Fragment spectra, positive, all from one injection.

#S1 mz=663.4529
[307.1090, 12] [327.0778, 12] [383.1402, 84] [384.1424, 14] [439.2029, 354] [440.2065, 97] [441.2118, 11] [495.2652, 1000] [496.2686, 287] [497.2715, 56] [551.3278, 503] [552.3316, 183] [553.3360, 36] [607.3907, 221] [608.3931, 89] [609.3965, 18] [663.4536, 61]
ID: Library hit: Tris(2,4-di-tert-butylphenyl)phosphate; C42H63O4P; [M+H]+; CC(C)(C)c1ccc(OP(=O)(Oc2ccc(C(C)(C)C)cc2C(C)(C)C)Oc2ccc(C(C)(C)C)cc2C(C)(C)C)c(C(C)(C)C)c1. It comes off at 9.8 min.

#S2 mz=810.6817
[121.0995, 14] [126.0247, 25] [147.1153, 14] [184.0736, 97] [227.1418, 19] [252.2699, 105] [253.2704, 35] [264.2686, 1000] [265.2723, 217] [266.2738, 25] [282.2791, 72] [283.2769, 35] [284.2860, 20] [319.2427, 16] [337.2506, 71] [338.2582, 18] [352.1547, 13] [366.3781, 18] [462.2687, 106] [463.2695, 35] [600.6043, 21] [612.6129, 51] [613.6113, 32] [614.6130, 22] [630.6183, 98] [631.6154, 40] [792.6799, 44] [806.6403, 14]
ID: Fragments are those of a hexosylceramide. Mass fits HexCer 18:1;O2/24:1, C48H91NO8, as [M+H]+. Double-bond positions are not determined. It comes off at 10.0 min.

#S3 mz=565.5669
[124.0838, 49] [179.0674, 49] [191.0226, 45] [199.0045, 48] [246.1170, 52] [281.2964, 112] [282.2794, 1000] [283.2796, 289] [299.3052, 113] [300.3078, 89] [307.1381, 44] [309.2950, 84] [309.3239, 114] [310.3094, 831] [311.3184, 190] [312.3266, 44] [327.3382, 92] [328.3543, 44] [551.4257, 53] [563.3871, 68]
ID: Likely formula C36H72N2O2 ([M+H]+, ion C36H73N2O2+). It comes off at 10.5 min.
Chance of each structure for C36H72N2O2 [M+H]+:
- N-[2-(hexadecanoylamino)ethyl]octadecanamide, CCCCCCCCCCCCCCCCCC(=O)NCCNC(=O)CCCCCCCCCCCCCCC: 51%
- other: 49%

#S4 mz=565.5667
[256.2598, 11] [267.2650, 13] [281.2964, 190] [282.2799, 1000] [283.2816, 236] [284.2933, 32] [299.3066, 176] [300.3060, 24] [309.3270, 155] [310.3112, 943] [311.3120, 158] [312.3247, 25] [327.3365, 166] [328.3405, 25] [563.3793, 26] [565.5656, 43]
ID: Assigned ions: 310.3112 C20H40NO+, 299.3066 C18H39N2O+, 282.2799 C18H36NO+. Likely formula C36H72N2O2 ([M+H]+, ion C36H73N2O2+). It comes off at 10.6 min.
Chance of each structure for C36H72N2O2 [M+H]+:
- N-[2-(hexadecanoylamino)ethyl]octadecanamide, CCCCCCCCCCCCCCCCCC(=O)NCCNC(=O)CCCCCCCCCCCCCCC: 52%
- other: 48%

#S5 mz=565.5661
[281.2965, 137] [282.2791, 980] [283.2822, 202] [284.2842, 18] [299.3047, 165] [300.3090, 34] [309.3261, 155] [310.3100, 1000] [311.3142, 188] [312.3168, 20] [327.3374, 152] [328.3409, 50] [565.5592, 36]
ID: Likely formula C36H72N2O2 ([M+H]+, ion C36H73N2O2+). Likely class: Fatty Acyls. It comes off at 10.6 min.
Chance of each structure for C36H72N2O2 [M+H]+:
- N-[2-(hexadecanoylamino)ethyl]octadecanamide, CCCCCCCCCCCCCCCCCC(=O)NCCNC(=O)CCCCCCCCCCCCCCC: 52%
- other: 48%

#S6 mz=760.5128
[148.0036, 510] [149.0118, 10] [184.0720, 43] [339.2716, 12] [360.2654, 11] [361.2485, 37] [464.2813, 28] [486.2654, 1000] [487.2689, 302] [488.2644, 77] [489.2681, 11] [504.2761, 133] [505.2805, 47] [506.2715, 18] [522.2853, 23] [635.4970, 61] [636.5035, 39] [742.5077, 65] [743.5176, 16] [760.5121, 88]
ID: Peaks explained: 504.2761 C26H43NNaO5S+, 486.2654 C26H41NNaO4S+. Likely formula C42H75NO7S ([M+Na]+, ion C42H75NNaO7S+). It comes off at 12.1 min.
Chance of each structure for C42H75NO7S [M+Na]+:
- CCCCCCCCCCCCCCCC(=O)OC1CCC2(C)C(CCC3C2CC(O)C2(C)C(C(C)CCC(=O)NCCS(=O)(=O)O)CCC32)C1: 45%
- CCCCCCCCCCCCCCCC(=O)OC1CCC2(C)C(C1)CC(O)C1C2CCC2(C)C(C(C)CCC(=O)NCCS(=O)(=O)O)CCC12 (in silico): 6%
- other: 49%

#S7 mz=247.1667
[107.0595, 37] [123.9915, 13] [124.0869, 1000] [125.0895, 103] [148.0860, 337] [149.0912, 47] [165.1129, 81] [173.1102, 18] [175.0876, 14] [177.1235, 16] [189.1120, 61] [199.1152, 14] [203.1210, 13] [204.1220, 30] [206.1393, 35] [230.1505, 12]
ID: Composition C12H19N6+; not identified further. Another ion of the same compound would help confirm this. It comes off at 12.2 min.

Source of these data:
Listed for the study as a whole: Alouatta sara, Amazona leucocephala, apteryx mantelli, Arapaima gigas
MS platform: maXis
Extract: methanol, 6x diluted
Method: Kinetex Polar C18, qTOF maXis, positive mode
Study: FB-IIN-GNPS Bile acids animal extracts 88 pos
